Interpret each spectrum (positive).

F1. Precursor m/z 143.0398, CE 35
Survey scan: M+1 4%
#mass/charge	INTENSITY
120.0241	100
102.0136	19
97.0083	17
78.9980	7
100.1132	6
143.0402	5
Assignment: Not annotated. RT = 21.2 min

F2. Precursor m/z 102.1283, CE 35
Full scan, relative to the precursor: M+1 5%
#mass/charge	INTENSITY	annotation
102.1283	100	C6H16N+ precursor
60.0817	20	C3H10N+ (C3H6 lost)
74.0609	10
74.0973	9	C4H12N+ (C2H4 lost)
58.0660	8	C3H8N+ (C3H8 lost)
89.0333	5
Assignment: Ion formula C6H16N+; adduct and structure open. Class: Organonitrogen compounds. Confidence 0.98. RT = 20.8 min

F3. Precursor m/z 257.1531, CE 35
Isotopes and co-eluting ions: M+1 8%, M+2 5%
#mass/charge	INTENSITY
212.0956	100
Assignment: Unknown. RT = 20.1 min

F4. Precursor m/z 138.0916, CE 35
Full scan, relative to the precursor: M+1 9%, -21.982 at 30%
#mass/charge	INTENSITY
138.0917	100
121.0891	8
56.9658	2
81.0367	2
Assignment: Ion formula C8H12NO+; adduct and structure open. Confidence 0.93. RT = 21.1 min

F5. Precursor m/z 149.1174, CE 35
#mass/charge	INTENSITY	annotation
73.0656	100	C4H9O+ (C3H8O2 lost)
59.0499	48	C3H7O+ (C4H10O2 lost)
121.0286	38
88.0766	10
Assignment: C7H17O3+; most likely C7H16O3 as [M+H]+. No structure assigned. Class: Organooxygen compounds. Confidence 0.98. RT = 21.9 min.
Structure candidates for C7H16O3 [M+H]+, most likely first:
0.11 1-(1-methoxypropan-2-yloxy)propan-2-ol, COCC(C)OCC(C)O
0.03 2-(2-methoxypropoxy)propan-1-ol, COC(C)COC(C)CO
0.86 none of these

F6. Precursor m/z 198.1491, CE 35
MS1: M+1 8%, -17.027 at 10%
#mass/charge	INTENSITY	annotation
123.0809	100	C8H11O+ (C3H9NO lost)
174.9856	45
198.1492	34	C11H20NO2+ precursor
122.0968	20	C8H12N+ (C3H8O2 lost)
121.1023	15	C9H13+ (C2H7NO2 lost)
181.1231	12	C11H17O2+ (NH3 lost)
101.0606	11	C5H9O2+ (C6H11N lost)
100.0763	10	C5H10NO+ (C6H10O lost)
180.1390	10	C11H18NO+ (H2O lost)
98.0972	9	C6H12N+
156.9752	8
141.0916	6	C8H13O2+ (C3H7N lost)
Assignment: Ion formula C11H20NO2+; adduct and structure open. Confidence 0.99. RT = 20.4 min

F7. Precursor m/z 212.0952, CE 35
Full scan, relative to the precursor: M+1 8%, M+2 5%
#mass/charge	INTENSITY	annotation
212.0954	100	C7H18NO4S+ precursor
90.0920	17	C4H12NO+
123.0114	13	C3H7O3S+ (C4H11NO lost)
72.0815	7	C4H10N+
168.0692	6	C5H14NO3S+ (C2H4O lost)
59.0499	1	C3H7O+
Assignment: Ion formula C7H18NO4S+; adduct and structure open. Class: Organic sulfonic acids and derivatives. Confidence 1.00. RT = 21.9 min.
Structure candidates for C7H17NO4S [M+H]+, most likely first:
0.30 C[N+](C)(CCO)CCCS(=O)(=O)[O-]
0.70 none of these

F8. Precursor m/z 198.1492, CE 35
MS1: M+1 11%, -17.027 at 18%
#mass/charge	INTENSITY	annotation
123.0808	100	C8H11O+ (C3H9NO lost)
174.9854	43
198.1491	30	C11H20NO2+ precursor
122.0974	17	C8H12N+ (C3H8O2 lost)
121.1019	17	C9H13+ (C2H7NO2 lost)
181.1230	11	C11H17O2+ (NH3 lost)
98.0972	11	C6H12N+
100.0766	10	C5H10NO+ (C6H10O lost)
101.0605	9	C5H9O2+ (C6H11N lost)
141.0924	9	C8H13O2+ (C3H7N lost)
156.9751	7
Assignment: Ion formula C11H20NO2+; adduct and structure open. Confidence 0.99. RT = 21.9 min

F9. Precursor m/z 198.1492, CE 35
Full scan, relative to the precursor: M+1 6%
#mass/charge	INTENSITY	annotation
123.0809	100	C8H11O+ (C3H9NO lost)
174.9854	50
198.1494	28	C11H20NO2+ precursor
122.0972	23	C8H12N+ (C3H8O2 lost)
181.1238	17	C11H17O2+ (NH3 lost)
101.0606	15	C5H9O2+ (C6H11N lost)
121.1020	13	C9H13+ (C2H7NO2 lost)
98.0973	11	C6H12N+
141.0920	11	C8H13O2+ (C3H7N lost)
180.1388	10	C11H18NO+ (H2O lost)
156.9752	7
100.0766	6	C5H10NO+ (C6H10O lost)
86.0423	6
173.1459	5
181.8262	5
Assignment: Ion formula C11H20NO2+; adduct and structure open. Confidence 0.99. RT = 21.1 min

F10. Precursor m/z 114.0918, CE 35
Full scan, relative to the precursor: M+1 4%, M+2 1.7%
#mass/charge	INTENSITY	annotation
114.0919	100	C6H12NO+ precursor
79.0551	9	C6H7+ (H2O + NH3 lost)
96.0814	5	C6H10N+ (H2O lost)
69.0707	4	C5H9+ (CH3NO lost)
97.0655	3	C6H9O+ (NH3 lost)
86.0617	1	C4H8NO+ (C2H4 lost)
67.0553	1	C5H7+ (CH5NO lost)
Assignment: Ion formula C6H12NO+; adduct and structure open. Confidence 1.00. RT = 21.6 min

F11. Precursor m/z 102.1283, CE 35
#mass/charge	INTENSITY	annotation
102.1284	100	C6H16N+ precursor
74.0973	14	C4H12N+ (C2H4 lost)
60.0817	12	C3H10N+ (C3H6 lost)
74.0608	11
58.0660	11	C3H8N+ (C3H8 lost)
57.0709	8	C4H9+ (C2H7N lost)
Assignment: Ion formula C6H16N+; adduct and structure open. Class: Organonitrogen compounds. Confidence 1.00. RT = 21.3 min

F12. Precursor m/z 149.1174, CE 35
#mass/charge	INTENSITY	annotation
73.0656	100	C4H9O+ (C3H8O2 lost)
59.0501	43	C3H7O+ (C4H10O2 lost)
88.0765	23
121.0291	20
67.0781	6
Assignment: C7H17O3+; most likely C7H16O3 as [M+H]+. No structure assigned. Class: Organooxygen compounds. Confidence 0.97. RT = 21.5 min.
Structure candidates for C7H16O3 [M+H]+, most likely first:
0.10 1-(1-methoxypropan-2-yloxy)propan-2-ol, COCC(C)OCC(C)O
0.03 2-(2-methoxypropoxy)propan-1-ol, COC(C)COC(C)CO
0.87 none of these

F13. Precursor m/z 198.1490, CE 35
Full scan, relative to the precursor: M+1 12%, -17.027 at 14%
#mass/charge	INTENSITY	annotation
123.0810	100	C8H11O+ (C3H9NO lost)
174.9856	45
198.1498	21	C11H20NO2+ precursor
122.0974	20	C8H12N+ (C3H8O2 lost)
101.0606	12	C5H9O2+ (C6H11N lost)
121.1019	11	C9H13+ (C2H7NO2 lost)
156.9751	8
100.0767	7	C5H10NO+ (C6H10O lost)
181.1227	6	C11H17O2+ (NH3 lost)
141.0910	6	C8H13O2+ (C3H7N lost)
98.0972	5	C6H12N+
157.0494	5
93.8680	5
193.2378	5
89.0196	4
118.0574	4
Assignment: Ion formula C11H20NO2+; adduct and structure open. Confidence 0.99. RT = 21.5 min

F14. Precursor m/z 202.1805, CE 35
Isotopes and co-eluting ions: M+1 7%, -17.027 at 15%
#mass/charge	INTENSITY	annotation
202.1805	100	C11H24NO2+ precursor
102.0918	83	C5H12NO+
62.0609	18	C2H8NO+
147.1767	12
Assignment: Ion formula C11H24NO2+; adduct and structure open. Confidence 0.97. RT = 20.7 min.
Structure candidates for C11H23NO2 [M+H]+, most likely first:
0.40 4-Hydroxy-1-(2-hydroxyethyl)-2,2,6,6-tetramethylpiperidine, CC1(C)CC(O)CC(C)(C)N1CCO
0.60 none of these

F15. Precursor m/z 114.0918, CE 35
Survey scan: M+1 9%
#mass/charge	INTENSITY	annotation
114.0918	100	C6H12NO+ precursor
79.0550	7	C6H7+ (H2O + NH3 lost)
96.0815	6	C6H10N+ (H2O lost)
69.0707	5	C5H9+ (CH3NO lost)
97.0654	2	C6H9O+ (NH3 lost)
71.0296	1
77.9024	1
Assignment: Ion formula C6H12NO+; adduct and structure open. Confidence 1.00. RT = 20.1 min

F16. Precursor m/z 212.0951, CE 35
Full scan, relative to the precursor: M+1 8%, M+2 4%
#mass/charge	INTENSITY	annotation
212.0956	100	C7H18NO4S+ precursor
90.0920	17	C4H12NO+
123.0115	11	C3H7O3S+ (C4H11NO lost)
72.0816	6	C4H10N+
168.0693	5	C5H14NO3S+ (C2H4O lost)
58.0657	1	C3H8N+
Assignment: Ion formula C7H18NO4S+; adduct and structure open. Class: Organic sulfonic acids and derivatives. Confidence 1.00. RT = 20.1 min.
Structure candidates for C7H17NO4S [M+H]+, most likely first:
0.30 C[N+](C)(CCO)CCCS(=O)(=O)[O-]
0.70 none of these

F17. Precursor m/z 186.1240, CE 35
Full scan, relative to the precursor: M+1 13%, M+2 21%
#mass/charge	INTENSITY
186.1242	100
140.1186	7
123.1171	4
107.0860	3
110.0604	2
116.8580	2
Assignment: Unassigned. RT = 21.2 min

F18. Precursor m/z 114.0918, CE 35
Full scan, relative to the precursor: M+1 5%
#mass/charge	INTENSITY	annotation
114.0919	100	C6H12NO+ precursor
96.0814	8	C6H10N+ (H2O lost)
79.0549	7	C6H7+ (H2O + NH3 lost)
69.0706	6	C5H9+ (CH3NO lost)
97.0653	3	C6H9O+ (NH3 lost)
72.0816	1	C4H10N+ (C2H2O lost)
69.0673	1
63.8869	1
Assignment: Ion formula C6H12NO+; adduct and structure open. Class: Lactams. Confidence 1.00. RT = 20.5 min

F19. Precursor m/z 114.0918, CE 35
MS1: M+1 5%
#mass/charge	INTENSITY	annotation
114.0919	100	C6H12NO+ precursor
79.0550	8	C6H7+ (H2O + NH3 lost)
96.0814	7	C6H10N+ (H2O lost)
69.0706	5	C5H9+ (CH3NO lost)
97.0656	2	C6H9O+ (NH3 lost)
71.0299	1
72.0816	1	C4H10N+ (C2H2O lost)
96.0223	1
Assignment: Ion formula C6H12NO+; adduct and structure open. Confidence 1.00. RT = 21.3 min

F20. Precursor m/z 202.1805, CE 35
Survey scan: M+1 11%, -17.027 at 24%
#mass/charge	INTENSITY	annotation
202.1803	100	C11H24NO2+ precursor
102.0919	81	C5H12NO+
163.0343	19
72.0047	14
71.0904	12
Assignment: Ion formula C11H24NO2+; adduct and structure open. Confidence 0.93. RT = 21.1 min

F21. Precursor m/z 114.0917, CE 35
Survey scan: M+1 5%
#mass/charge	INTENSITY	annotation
114.0918	100	C6H12NO+ precursor
96.0813	8	C6H10N+ (H2O lost)
79.0550	8	C6H7+ (H2O + NH3 lost)
69.0707	5	C5H9+ (CH3NO lost)
97.0654	3	C6H9O+ (NH3 lost)
91.1281	1
88.9244	1
Assignment: Ion formula C6H12NO+; adduct and structure open. Confidence 1.00. RT = 20.9 min

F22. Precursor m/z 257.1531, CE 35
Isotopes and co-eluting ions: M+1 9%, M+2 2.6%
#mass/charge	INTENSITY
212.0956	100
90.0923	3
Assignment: No annotation. RT = 20.5 min

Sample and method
Organism or sample type: Mus musculus
Mass spectrometer: Thermo Q Exactive Orbitrap
Sample metadata: treatment: IL-2 and IL-15 stimulation; material: primary NK cells from spleen
Title: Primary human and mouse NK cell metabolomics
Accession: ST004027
